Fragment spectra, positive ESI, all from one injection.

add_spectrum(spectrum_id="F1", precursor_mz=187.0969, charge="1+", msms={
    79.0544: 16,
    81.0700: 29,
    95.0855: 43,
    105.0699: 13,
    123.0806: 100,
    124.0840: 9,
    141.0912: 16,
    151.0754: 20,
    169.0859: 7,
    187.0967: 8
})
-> The ion is C9H15O4+. (p = 1.00). Retention 2.4 min.
Fragment ions: 79.0544 = C6H7+; 81.0700 = C6H9+; 95.0855 = C7H11+ (C2H4O4 lost); 105.0699 = C8H9+ (CH6O4 lost); 123.0806 = C8H11O+ (CH2O2 + H2O lost); 141.0912 = C8H13O2+ (CH2O2 lost); 151.0754 = C9H11O2+ (2 H2O lost); 169.0859 = C9H13O3+ (H2O lost); 187.0967 = precursor

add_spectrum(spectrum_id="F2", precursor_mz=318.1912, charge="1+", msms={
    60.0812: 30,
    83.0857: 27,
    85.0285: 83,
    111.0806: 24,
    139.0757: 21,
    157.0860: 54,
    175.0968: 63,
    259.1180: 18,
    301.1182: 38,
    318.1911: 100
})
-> Level 3: CAR 8:1;O2 | C15H27NO6 | [M+H]+. Retention 2.3 min.
Fragment ions: 60.0812 = C3H10N+; 83.0857 = C6H11+; 85.0285 = C4H5O2+; 111.0806 = C7H11O+; 139.0757 = C8H11O2+; 157.0860 = C8H13O3+; 175.0968 = C8H15O4+; 259.1180 = C12H19O6+ (C3H9N lost); 318.1911 = precursor

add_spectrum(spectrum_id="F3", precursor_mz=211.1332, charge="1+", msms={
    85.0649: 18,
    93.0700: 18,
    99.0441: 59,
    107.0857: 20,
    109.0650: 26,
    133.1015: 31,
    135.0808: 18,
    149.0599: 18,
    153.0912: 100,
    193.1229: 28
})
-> The ion is C12H19O3+. (p = 1.00). Retention 2.7 min.
Fragment ions: 85.0649 = C5H9O+; 93.0700 = C7H9+; 99.0441 = C5H7O2+; 107.0857 = C8H11+; 109.0650 = C7H9O+; 133.1015 = C10H13+ (C2H6O3 lost); 135.0808 = C9H11O+ (C3H8O2 lost); 149.0599 = C9H9O2+ (C3H10O lost); 153.0912 = C9H13O2+ (C3H6O lost); 193.1229 = C12H17O2+ (H2O lost)

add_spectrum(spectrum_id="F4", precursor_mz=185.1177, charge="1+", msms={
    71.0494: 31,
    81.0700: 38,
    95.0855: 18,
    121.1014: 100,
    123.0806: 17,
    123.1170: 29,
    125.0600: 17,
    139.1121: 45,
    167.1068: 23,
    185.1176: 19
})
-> The ion is C10H17O3+. (p = 1.00). Retention 2.5 min.
Fragment ions: 71.0494 = C4H7O+; 81.0700 = C6H9+; 95.0855 = C7H11+ (C3H6O3 lost); 121.1014 = C9H13+ (CH2O2 + H2O lost); 123.0806 = C8H11O+ (C2H6O2 lost); 123.1170 = C9H15+ (CH2O3 lost); 125.0600 = C7H9O2+ (C3H8O lost); 139.1121 = C9H15O+ (CH2O2 lost); 167.1068 = C10H15O2+ (H2O lost); 185.1176 = precursor

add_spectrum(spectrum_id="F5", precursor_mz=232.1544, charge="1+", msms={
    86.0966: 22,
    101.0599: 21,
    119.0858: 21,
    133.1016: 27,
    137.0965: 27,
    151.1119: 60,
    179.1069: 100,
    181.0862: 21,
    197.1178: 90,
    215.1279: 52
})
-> The ion is C11H22NO4+. (p = 1.00). Retention 2.4 min.
Fragment ions: 101.0599 = C5H9O2+; 119.0858 = C9H11+; 133.1016 = C10H13+ (CH9NO4 lost); 137.0965 = C9H13O+ (C2H9NO3 lost); 151.1119 = C10H15O+ (CH7NO3 lost); 179.1069 = C11H15O2+ (2 H2O + NH3 lost); 197.1178 = C11H17O3+ (H2O + NH3 lost); 215.1279 = C11H19O4+ (NH3 lost)

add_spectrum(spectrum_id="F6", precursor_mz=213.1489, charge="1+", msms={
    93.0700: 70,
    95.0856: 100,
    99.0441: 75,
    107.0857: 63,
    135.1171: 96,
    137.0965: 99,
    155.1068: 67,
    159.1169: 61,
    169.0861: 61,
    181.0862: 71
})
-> The ion is C12H21O3+. (p = 1.00). Retention 2.6 min.
Fragment ions: 93.0700 = C7H9+; 95.0856 = C7H11+; 99.0441 = C5H7O2+; 107.0857 = C8H11+; 135.1171 = C10H15+ (C2H6O3 lost); 137.0965 = C9H13O+ (C3H8O2 lost); 155.1068 = C9H15O2+ (C3H6O lost); 159.1169 = C12H15+ (3 H2O lost); 169.0861 = C9H13O3+ (C3H8 lost)

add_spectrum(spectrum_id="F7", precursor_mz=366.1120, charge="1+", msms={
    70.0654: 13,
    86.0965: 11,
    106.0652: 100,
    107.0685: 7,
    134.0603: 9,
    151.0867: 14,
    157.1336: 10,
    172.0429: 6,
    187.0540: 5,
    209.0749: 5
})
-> Likely formula C16H19N3O5S ([M+H]+, ion C16H20N3O5S+). Likely class: Carboxylic acids and derivatives. (p = 0.91). Retention 2.3 min.
Structure candidates for C16H19N3O5S [M+H]+, most likely first: CC1=C(C(=O)O)NC(C(NC(=O)C(N)c2ccccc2)C(=O)O)SC1 24%; CC1CSC2C(NC(=O)C(N)c3ccccc3)C(=O)N2C1(O)C(=O)O 4%; none of these 72%
Fragment ions: 70.0654 = C4H8N+; 86.0965 = C5H12N+; 106.0652 = C7H8N+; 134.0603 = C8H8NO+; 151.0867 = C8H11N2O+; 172.0429 = C7H10NO2S+; 209.0749 = C10H13N2OS+

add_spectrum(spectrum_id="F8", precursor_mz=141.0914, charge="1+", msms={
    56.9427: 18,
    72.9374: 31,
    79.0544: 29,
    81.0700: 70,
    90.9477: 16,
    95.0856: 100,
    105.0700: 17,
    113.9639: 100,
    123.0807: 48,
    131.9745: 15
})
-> The ion is C8H13O2+. (p = 1.00). Retention 2.4 min.
Fragment ions: 79.0544 = C6H7+ (C2H6O2 lost); 81.0700 = C6H9+ (C2H4O2 lost); 95.0856 = C7H11+ (CH2O2 lost); 105.0700 = C8H9+ (2 H2O lost); 123.0807 = C8H11O+ (H2O lost)

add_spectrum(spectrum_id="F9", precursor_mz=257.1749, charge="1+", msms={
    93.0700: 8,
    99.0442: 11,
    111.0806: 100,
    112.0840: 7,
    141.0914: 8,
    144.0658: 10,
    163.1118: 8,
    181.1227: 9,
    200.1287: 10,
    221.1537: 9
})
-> The ion is C14H25O4+. (p = 0.99). Retention 2.6 min.
Fragment ions: 93.0700 = C7H9+; 99.0442 = C5H7O2+; 111.0806 = C7H11O+; 141.0914 = C8H13O2+; 163.1118 = C11H15O+ (C3H10O3 lost); 181.1227 = C11H17O2+ (C3H8O2 lost); 221.1537 = C14H21O2+ (2 H2O lost)

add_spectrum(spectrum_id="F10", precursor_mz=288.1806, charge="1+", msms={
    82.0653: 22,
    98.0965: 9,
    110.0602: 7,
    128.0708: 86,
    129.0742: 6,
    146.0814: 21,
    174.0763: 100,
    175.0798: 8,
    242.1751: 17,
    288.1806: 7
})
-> Likely formula C14H25NO5 ([M+H]+, ion C14H26NO5+). Likely class: Carboxylic acids and derivatives. (p = 0.95). Retention 2.5 min.
Fragment ions: 82.0653 = C5H8N+; 98.0965 = C6H12N+; 110.0602 = C6H8NO+; 128.0708 = C6H10NO2+; 146.0814 = C6H12NO3+; 174.0763 = C7H12NO4+; 242.1751 = C13H24NO3+ (CH2O2 lost); 288.1806 = precursor

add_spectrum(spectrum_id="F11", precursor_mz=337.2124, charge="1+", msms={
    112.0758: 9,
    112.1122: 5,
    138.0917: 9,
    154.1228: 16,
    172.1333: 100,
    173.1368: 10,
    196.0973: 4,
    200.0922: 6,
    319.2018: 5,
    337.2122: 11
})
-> Likely formula C18H28N2O4 ([M+H]+, ion C18H29N2O4+). (p = 0.94). Retention 2.5 min.
Fragment ions: 112.0758 = C6H10NO+; 112.1122 = C7H14N+; 138.0917 = C8H12NO+; 154.1228 = C9H16NO+; 172.1333 = C9H18NO2+; 196.0973 = C10H14NO3+; 200.0922 = C9H14NO4+; 319.2018 = C18H27N2O3+ (H2O lost); 337.2122 = precursor

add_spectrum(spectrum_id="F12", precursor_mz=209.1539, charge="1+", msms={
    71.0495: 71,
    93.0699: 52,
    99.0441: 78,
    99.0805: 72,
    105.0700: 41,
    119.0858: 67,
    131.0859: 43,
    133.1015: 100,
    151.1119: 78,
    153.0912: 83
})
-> The ion is C13H21O2+. (p = 1.00). Retention 2.5 min.
Fragment ions: 71.0495 = C4H7O+; 93.0699 = C7H9+; 99.0441 = C5H7O2+; 99.0805 = C6H11O+; 105.0700 = C8H9+; 119.0858 = C9H11+ (C4H10O2 lost); 131.0859 = C10H11+ (C3H10O2 lost); 133.1015 = C10H13+ (C3H8O2 lost); 151.1119 = C10H15O+ (C3H6O lost); 153.0912 = C9H13O2+ (C4H8 lost)

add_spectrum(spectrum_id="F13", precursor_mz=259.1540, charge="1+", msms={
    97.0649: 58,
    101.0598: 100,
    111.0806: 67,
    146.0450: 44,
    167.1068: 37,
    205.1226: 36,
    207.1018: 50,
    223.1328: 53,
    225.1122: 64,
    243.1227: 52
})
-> The ion is C13H23O5+. (p = 0.93). Retention 2.4 min.
Fragment ions: 97.0649 = C6H9O+; 101.0598 = C5H9O2+; 111.0806 = C7H11O+; 167.1068 = C10H15O2+ (C3H8O3 lost); 205.1226 = C13H17O2+ (3 H2O lost); 207.1018 = C12H15O3+ (CH8O2 lost); 223.1328 = C13H19O3+ (2 H2O lost); 225.1122 = C12H17O4+ (CH6O lost); 243.1227 = C12H19O5+ (CH4 lost)

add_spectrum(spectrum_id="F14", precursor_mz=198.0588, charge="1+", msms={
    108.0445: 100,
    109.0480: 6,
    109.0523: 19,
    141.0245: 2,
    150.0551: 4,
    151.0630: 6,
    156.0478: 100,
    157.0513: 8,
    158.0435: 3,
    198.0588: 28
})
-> The ion is C9H12NO2S+. (p = 1.00). Retention 2.4 min.
Fragment ions: 108.0445 = C6H6NO+ (C3H6OS lost); 109.0523 = C6H7NO+•; 150.0551 = C8H8NO2+ (CH4S lost); 156.0478 = C7H10NOS+ (C2H2O lost); 198.0588 = precursor

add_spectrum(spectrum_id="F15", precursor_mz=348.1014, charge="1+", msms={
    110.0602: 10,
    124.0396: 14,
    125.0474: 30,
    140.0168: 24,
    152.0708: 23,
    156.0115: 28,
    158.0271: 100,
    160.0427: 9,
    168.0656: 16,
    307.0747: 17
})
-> Likely formula C16H17N3O4S ([M+H]+, ion C16H18N3O4S+). (p = 1.00). Retention 2.5 min.
Structure candidates for C16H17N3O4S [M+H]+, most likely first: CC1=C(C(=O)O)NC(C2NC(=O)C(c3ccccc3)NC2=O)SC1 8%; CC1SC2C(NC(=O)C(N)c3ccccc3)C(=O)N2C=C1C(=O)O 3%; none of these 89%
Fragment ions: 110.0602 = C6H8NO+; 124.0396 = C6H6NO2+; 125.0474 = C6H7NO2+•; 140.0168 = C6H6NOS+; 152.0708 = C8H10NO2+; 156.0115 = C6H6NO2S+; 158.0271 = C6H8NO2S+; 160.0427 = C6H10NO2S+; 168.0656 = C8H10NO3+; 307.0747 = C14H15N2O4S+ (C2H3N lost)

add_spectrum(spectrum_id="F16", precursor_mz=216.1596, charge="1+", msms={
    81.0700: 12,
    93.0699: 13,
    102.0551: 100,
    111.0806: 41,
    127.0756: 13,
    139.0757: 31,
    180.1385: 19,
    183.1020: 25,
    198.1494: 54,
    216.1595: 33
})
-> Likely formula C11H21NO3 ([M+H]+, ion C11H22NO3+). (p = 0.74). Retention 2.3 min.
Fragment ions: 81.0700 = C6H9+; 93.0699 = C7H9+; 102.0551 = C4H8NO2+; 111.0806 = C7H11O+; 127.0756 = C7H11O2+ (C4H11NO lost); 139.0757 = C8H11O2+ (C3H11NO lost); 180.1385 = C11H18NO+ (2 H2O lost); 198.1494 = C11H20NO2+ (H2O lost); 216.1595 = precursor

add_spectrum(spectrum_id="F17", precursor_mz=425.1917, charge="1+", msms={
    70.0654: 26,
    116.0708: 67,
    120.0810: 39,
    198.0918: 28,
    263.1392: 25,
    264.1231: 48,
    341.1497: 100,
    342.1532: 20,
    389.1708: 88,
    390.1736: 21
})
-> Likely formula C20H28N2O8 ([M+H]+, ion C20H29N2O8+). Likely class: Carboxylic acids and derivatives. (p = 0.94). Retention 2.4 min.
Structure candidates for C20H28N2O8 [M+H]+, most likely first: O=C(CNC(Cc1ccccc1)C(=O)N1CCCC1C(=O)O)C(O)C(O)C(O)CO (in silico) 13%; O=C(O)C1CCCN1C(=O)C(Cc1ccccc1)NCC1(O)OC(CO)C(O)C1O (in silico) 4%; none of these 83%
Fragment ions: 70.0654 = C4H8N+; 116.0708 = C5H10NO2+; 120.0810 = C8H10N+; 198.0918 = C13H12NO+; 263.1392 = C14H19N2O3+; 264.1231 = C14H18NO4+; 341.1497 = C19H21N2O4+ (CH8O4 lost); 389.1708 = C20H25N2O6+ (2 H2O lost)

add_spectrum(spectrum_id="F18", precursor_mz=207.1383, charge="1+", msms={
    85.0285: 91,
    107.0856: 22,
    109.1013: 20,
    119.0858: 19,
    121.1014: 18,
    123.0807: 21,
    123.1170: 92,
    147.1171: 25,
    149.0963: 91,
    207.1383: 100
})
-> The ion is C13H19O2+. (p = 0.99). Retention 2.3 min.
Fragment ions: 85.0285 = C4H5O2+; 107.0856 = C8H11+; 109.1013 = C8H13+ (C5H6O2 lost); 119.0858 = C9H11+ (C4H8O2 lost); 121.1014 = C9H13+ (C4H6O2 lost); 123.0807 = C8H11O+ (C5H8O lost); 123.1170 = C9H15+ (C4H4O2 lost); 147.1171 = C11H15+ (C2H4O2 lost); 149.0963 = C10H13O+ (C3H6O lost); 207.1383 = precursor

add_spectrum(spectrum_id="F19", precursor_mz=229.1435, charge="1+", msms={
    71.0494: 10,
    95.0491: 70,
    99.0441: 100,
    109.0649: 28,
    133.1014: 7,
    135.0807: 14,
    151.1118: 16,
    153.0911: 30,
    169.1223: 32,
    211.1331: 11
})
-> Likely formula C12H20O4 ([M+H]+, ion C12H21O4+). (p = 0.96). Retention 2.3 min.
Fragment ions: 71.0494 = C4H7O+; 95.0491 = C6H7O+; 99.0441 = C5H7O2+; 109.0649 = C7H9O+; 133.1014 = C10H13+ (C2H8O4 lost); 135.0807 = C9H11O+ (C3H10O3 lost); 151.1118 = C10H15O+ (C2H6O3 lost); 153.0911 = C9H13O2+ (C3H8O2 lost); 169.1223 = C10H17O2+ (C2H4O2 lost); 211.1331 = C12H19O3+ (H2O lost)

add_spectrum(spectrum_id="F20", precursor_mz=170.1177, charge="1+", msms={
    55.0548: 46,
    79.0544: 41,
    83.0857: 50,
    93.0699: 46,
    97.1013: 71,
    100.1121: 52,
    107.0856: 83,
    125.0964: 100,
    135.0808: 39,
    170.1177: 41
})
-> The ion is C9H16NO2+. (p = 1.00). Retention 2.5 min.
Fragment ions: 55.0548 = C4H7+; 79.0544 = C6H7+ (C3H9NO2 lost); 83.0857 = C6H11+ (C3H5NO2 lost); 93.0699 = C7H9+ (C2H7NO2 lost); 97.1013 = C7H13+ (C2H3NO2 lost); 100.1121 = C6H14N+ (C3H2O2 lost); 107.0856 = C8H11+ (CH5NO2 lost); 125.0964 = C8H13O+ (CH3NO lost); 135.0808 = C9H11O+ (H2O + NH3 lost); 170.1177 = precursor

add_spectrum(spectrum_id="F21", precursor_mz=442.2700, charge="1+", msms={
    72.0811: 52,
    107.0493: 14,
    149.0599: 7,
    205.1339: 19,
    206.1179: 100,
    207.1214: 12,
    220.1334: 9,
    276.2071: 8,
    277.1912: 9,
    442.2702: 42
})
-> Likely formula C25H35N3O4 ([M+H]+, ion C25H36N3O4+). Likely class: Phenols. (p = 0.96). Retention 2.6 min.
Structure candidates for C25H35N3O4 [M+H]+, most likely first: NCCCCN(CCCNC(=O)CCc1ccc(O)cc1)C(=O)CCc1ccc(O)cc1 (in silico) 17%; O=C(CCc1ccc(O)cc1)NCCCCNCCCNC(=O)CCc1ccc(O)cc1 (in silico) 3%; none of these 80%
Fragment ions: 72.0811 = C4H10N+; 107.0493 = C7H7O+; 149.0599 = C9H9O2+; 205.1339 = C12H17N2O+; 206.1179 = C12H16NO2+; 220.1334 = C13H18NO2+; 276.2071 = C16H26N3O+; 277.1912 = C16H25N2O2+; 442.2702 = precursor

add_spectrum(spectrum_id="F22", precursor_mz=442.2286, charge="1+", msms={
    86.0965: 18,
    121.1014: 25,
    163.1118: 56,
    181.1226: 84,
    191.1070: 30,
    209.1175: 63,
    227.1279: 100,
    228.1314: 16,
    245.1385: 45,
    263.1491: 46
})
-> Likely formula C18H32O11 ([M+NH4]+, ion C18H36NO11+). (p = 0.99). Retention 2.5 min.
Fragment ions: 121.1014 = C9H13+; 163.1118 = C11H15O+; 181.1226 = C11H17O2+; 191.1070 = C12H15O2+; 209.1175 = C12H17O3+; 227.1279 = C12H19O4+; 245.1385 = C12H21O5+; 263.1491 = C12H23O6+

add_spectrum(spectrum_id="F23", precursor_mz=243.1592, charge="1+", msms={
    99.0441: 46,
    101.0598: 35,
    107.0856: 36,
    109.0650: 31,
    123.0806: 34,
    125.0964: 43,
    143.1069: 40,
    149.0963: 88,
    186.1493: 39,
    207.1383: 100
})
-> Formula C13H22O4 ([M+H]+), rings plus double bonds: 3. No structure assigned. Retention 2.5 min.
Fragment ions: 99.0441 = C5H7O2+; 101.0598 = C5H9O2+; 107.0856 = C8H11+; 109.0650 = C7H9O+; 123.0806 = C8H11O+; 125.0964 = C8H13O+; 143.1069 = C8H15O2+; 149.0963 = C10H13O+ (C3H10O3 lost); 207.1383 = C13H19O2+ (2 H2O lost)

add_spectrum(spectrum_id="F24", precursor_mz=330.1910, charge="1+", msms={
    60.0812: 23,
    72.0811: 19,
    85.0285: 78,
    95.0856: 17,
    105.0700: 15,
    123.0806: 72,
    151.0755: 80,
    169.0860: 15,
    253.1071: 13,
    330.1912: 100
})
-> Fragments are those of a acylcarnitine. Mass fits CAR 9:2;O2, C16H27NO6, as [M+H]+. Retention 2.4 min.
Fragment ions: 60.0812 = C3H10N+; 72.0811 = C4H10N+; 85.0285 = C4H5O2+; 95.0856 = C7H11+; 105.0700 = C8H9+; 123.0806 = C8H11O+; 151.0755 = C9H11O2+; 169.0860 = C9H13O3+; 253.1071 = C13H17O5+ (C3H11NO lost); 330.1912 = precursor

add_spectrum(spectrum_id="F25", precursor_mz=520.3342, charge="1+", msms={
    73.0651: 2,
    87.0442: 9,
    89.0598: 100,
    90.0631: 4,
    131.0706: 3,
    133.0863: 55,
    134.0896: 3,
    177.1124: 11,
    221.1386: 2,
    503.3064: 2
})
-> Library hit: undecaethylene glycol; C22H46O12; [M+NH4]+; OCCOCCOCCOCCOCCOCCOCCOCCOCCOCCOCCO. Retention 2.7 min.
Fragment ions: 73.0651 = C4H9O+; 87.0442 = C4H7O2+; 89.0598 = C4H9O2+ from *CCOCCO; 131.0706 = C6H11O3+; 133.0863 = C6H13O3+ from *CCOCCOCCO; 177.1124 = C8H17O4+ from *CCOCCOCCOCCO; 221.1386 = C10H21O5+ from *CCOCCOCCOCCOCCO; 503.3064 = C22H47O12+ (NH3 lost)

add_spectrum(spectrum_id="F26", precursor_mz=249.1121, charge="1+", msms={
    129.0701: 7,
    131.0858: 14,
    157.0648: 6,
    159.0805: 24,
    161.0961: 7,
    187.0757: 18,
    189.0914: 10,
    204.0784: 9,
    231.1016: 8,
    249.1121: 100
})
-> The ion is C14H17O4+. (p = 1.00). Retention 2.6 min.
Fragment ions: 129.0701 = C10H9+; 131.0858 = C10H11+; 157.0648 = C11H9O+ (C3H8O3 lost); 159.0805 = C11H11O+ (C3H6O3 lost); 161.0961 = C11H13O+ (C3H4O3 lost); 187.0757 = C12H11O2+ (C2H6O2 lost); 189.0914 = C12H13O2+ (C2H4O2 lost); 204.0784 = C12H12O3+•; 231.1016 = C14H15O3+ (H2O lost); 249.1121 = precursor

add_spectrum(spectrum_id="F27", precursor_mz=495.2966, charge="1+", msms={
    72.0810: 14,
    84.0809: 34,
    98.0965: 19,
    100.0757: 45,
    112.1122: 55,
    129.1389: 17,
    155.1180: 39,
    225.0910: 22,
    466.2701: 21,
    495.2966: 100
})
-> Likely formula C28H38N4O4 ([M+H]+, ion C28H39N4O4+). Likely class: Macrolactams. (p = 0.95). Retention 2.4 min.
Structure candidates for C28H38N4O4 [M+H]+, most likely first: O=C1CC2NCCCNCCCCN(CCCN1)C(=O)CCc1ccc(O)c(c1)Oc1ccc2cc1 (in silico) 17%; O=C1CC2NCCCNCCCCN(CCCN1)C(=O)C(Cc1ccc(O)cc1)c1cc2ccc1O (in silico) 3%; none of these 80%
Fragment ions: 72.0810 = C4H10N+; 84.0809 = C5H10N+; 98.0965 = C6H12N+; 100.0757 = C5H10NO+; 112.1122 = C7H14N+; 129.1389 = C7H17N2+; 155.1180 = C8H15N2O+; 225.0910 = C15H13O2+; 466.2701 = C27H36N3O4+ (CH3N lost); 495.2966 = precursor

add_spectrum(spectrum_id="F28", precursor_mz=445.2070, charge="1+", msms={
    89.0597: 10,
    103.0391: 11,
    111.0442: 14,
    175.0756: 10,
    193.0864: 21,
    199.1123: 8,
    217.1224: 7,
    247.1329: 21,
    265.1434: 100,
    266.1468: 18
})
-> Level 2: C21H32O10 | [M+H]+ | CC(C=CC1(O)C2(C)COC1(C)CC(OC1OC(CO)C(O)C(O)C1O)C2)=CC(=O)O Isomers are not excluded. Retention 2.5 min.
Fragment ions: 111.0442 = C6H7O2+; 175.0756 = C11H11O2+; 193.0864 = C11H13O3+; 199.1123 = C14H15O+; 217.1224 = C14H17O2+; 247.1329 = C15H19O3+; 265.1434 = C15H21O4+

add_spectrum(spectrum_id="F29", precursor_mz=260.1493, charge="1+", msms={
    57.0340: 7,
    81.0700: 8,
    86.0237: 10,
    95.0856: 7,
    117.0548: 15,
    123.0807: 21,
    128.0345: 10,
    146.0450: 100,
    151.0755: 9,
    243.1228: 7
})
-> Likely formula C12H21NO5 ([M+H]+, ion C12H22NO5+). Likely class: Carboxylic acids and derivatives. (p = 0.93). Retention 2.3 min.
Fragment ions: 57.0340 = C3H5O+; 81.0700 = C6H9+; 86.0237 = C3H4NO2+; 95.0856 = C7H11+; 117.0548 = C5H9O3+; 123.0807 = C8H11O+; 128.0345 = C5H6NO3+; 146.0450 = C5H8NO4+; 151.0755 = C9H11O2+; 243.1228 = C12H19O5+ (NH3 lost)

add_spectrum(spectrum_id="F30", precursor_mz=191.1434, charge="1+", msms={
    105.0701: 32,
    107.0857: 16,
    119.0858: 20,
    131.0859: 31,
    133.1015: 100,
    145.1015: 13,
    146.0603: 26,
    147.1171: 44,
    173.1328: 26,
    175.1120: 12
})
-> The ion is C13H19O+. (p = 0.97). Retention 2.5 min.
Fragment ions: 105.0701 = C8H9+ (C5H10O lost); 107.0857 = C8H11+ (C5H8O lost); 119.0858 = C9H11+ (C4H8O lost); 131.0859 = C10H11+ (C3H8O lost); 133.1015 = C10H13+ (C3H6O lost); 145.1015 = C11H13+ (C2H6O lost); 147.1171 = C11H15+ (C2H4O lost); 173.1328 = C13H17+ (H2O lost); 175.1120 = C12H15O+ (CH4 lost)

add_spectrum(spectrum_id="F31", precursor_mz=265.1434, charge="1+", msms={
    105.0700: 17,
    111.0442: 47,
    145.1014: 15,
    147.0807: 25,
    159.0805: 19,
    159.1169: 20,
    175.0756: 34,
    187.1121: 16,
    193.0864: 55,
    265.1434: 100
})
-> The ion is C15H21O4+. (p = 1.00). Retention 2.5 min.
Fragment ions: 105.0700 = C8H9+; 111.0442 = C6H7O2+; 145.1014 = C11H13+; 147.0807 = C10H11O+; 159.0805 = C11H11O+; 159.1169 = C12H15+; 175.0756 = C11H11O2+ (C4H10O2 lost); 187.1121 = C13H15O+ (C2H6O3 lost); 193.0864 = C11H13O3+ (C4H8O lost); 265.1434 = precursor

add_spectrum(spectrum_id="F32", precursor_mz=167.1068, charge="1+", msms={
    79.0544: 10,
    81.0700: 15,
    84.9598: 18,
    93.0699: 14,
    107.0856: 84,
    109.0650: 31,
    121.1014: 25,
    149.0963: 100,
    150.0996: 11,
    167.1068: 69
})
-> The ion is C10H15O2+. (p = 1.00). Retention 2.6 min.
Fragment ions: 79.0544 = C6H7+ (C4H8O2 lost); 81.0700 = C6H9+ (C4H6O2 lost); 93.0699 = C7H9+ (C3H6O2 lost); 107.0856 = C8H11+ (C2H4O2 lost); 109.0650 = C7H9O+ (C3H6O lost); 121.1014 = C9H13+ (CH2O2 lost); 149.0963 = C10H13O+ (H2O lost); 167.1068 = precursor

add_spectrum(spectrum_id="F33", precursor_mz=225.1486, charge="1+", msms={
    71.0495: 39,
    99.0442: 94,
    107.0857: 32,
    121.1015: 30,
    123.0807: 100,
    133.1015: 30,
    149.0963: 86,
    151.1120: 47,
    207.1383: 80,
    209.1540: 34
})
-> The ion is C13H21O3+. (p = 1.00). Retention 2.7 min.
Fragment ions: 71.0495 = C4H7O+; 99.0442 = C5H7O2+; 107.0857 = C8H11+; 121.1015 = C9H13+; 123.0807 = C8H11O+; 133.1015 = C10H13+ (C3H8O3 lost); 149.0963 = C10H13O+ (C3H8O2 lost); 151.1120 = C10H15O+ (C3H6O2 lost); 207.1383 = C13H19O2+ (H2O lost)

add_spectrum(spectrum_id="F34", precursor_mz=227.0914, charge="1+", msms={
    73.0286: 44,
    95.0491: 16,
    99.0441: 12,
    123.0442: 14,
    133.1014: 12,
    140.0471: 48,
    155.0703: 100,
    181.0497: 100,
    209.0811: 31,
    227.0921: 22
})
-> Likely formula C11H14O5 ([M+H]+, ion C11H15O5+). Likely class: Organooxygen compounds. (p = 0.97). Retention 2.4 min.
Structure candidates for C11H14O5 [M+H]+, most likely first: COc1cc(C(=O)CCO)cc(OC)c1O 44%; COc1cc(C(=O)CCO)cc(CO)c1O 3%; none of these 53%
Fragment ions: 73.0286 = C3H5O2+; 95.0491 = C6H7O+; 99.0441 = C5H7O2+; 123.0442 = C7H7O2+; 140.0471 = C7H8O3+•; 155.0703 = C8H11O3+ (C3H4O2 lost); 181.0497 = C9H9O4+ (C2H6O lost); 209.0811 = C11H13O4+ (H2O lost); 227.0921 = precursor

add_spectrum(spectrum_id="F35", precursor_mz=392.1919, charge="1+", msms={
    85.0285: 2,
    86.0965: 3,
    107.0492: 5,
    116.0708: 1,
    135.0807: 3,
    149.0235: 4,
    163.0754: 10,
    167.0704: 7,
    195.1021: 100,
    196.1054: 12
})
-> Likely formula C17H26O9 ([M+NH4]+, ion C17H30NO9+). (p = 0.97). Retention 2.3 min.
Fragment ions: 107.0492 = C7H7O+; 149.0235 = C8H5O3+; 163.0754 = C10H11O2+; 167.0704 = C9H11O3+; 195.1021 = C11H15O3+

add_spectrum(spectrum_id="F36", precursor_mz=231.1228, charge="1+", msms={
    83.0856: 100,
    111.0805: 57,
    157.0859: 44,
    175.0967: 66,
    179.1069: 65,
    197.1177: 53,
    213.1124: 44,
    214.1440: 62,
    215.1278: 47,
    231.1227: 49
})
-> Ion C11H19O5+; neutral C11H18O5, RDBE 3; structure open. Retention 2.5 min.
Fragment ions: 83.0856 = C6H11+; 111.0805 = C7H11O+; 157.0859 = C8H13O3+ (C3H6O2 lost); 175.0967 = C8H15O4+ (C3H4O lost); 213.1124 = C11H17O4+ (H2O lost); 231.1227 = precursor

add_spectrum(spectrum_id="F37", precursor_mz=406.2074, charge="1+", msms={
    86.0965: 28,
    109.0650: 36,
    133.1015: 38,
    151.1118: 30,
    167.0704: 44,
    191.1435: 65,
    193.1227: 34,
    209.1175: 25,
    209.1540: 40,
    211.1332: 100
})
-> Ion formula probably C18H32NO9+. (p = 0.89). Retention 2.5 min.
Fragment ions: 109.0650 = C7H9O+; 133.1015 = C10H13+; 151.1118 = C10H15O+; 167.0704 = C9H11O3+; 191.1435 = C13H19O+; 193.1227 = C12H17O2+; 209.1175 = C12H17O3+; 209.1540 = C13H21O2+; 211.1332 = C12H19O3+

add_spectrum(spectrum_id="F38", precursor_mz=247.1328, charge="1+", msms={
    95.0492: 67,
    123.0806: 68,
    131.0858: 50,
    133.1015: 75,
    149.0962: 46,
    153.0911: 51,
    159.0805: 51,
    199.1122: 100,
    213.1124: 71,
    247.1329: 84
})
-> The ion is C15H19O3+. (p = 1.00). Retention 2.5 min.
Fragment ions: 95.0492 = C6H7O+; 123.0806 = C8H11O+; 131.0858 = C10H11+; 133.1015 = C10H13+; 149.0962 = C10H13O+ (C5H6O2 lost); 153.0911 = C9H13O2+ (C6H6O lost); 159.0805 = C11H11O+ (C4H8O2 lost); 199.1122 = C14H15O+ (CH4O2 lost); 247.1329 = precursor

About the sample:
Organism: Homo sapiens
Instrument: Q Exactive
Study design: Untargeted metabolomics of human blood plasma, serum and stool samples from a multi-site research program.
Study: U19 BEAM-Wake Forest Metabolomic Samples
Tags: Serum, Plasma, Fecal
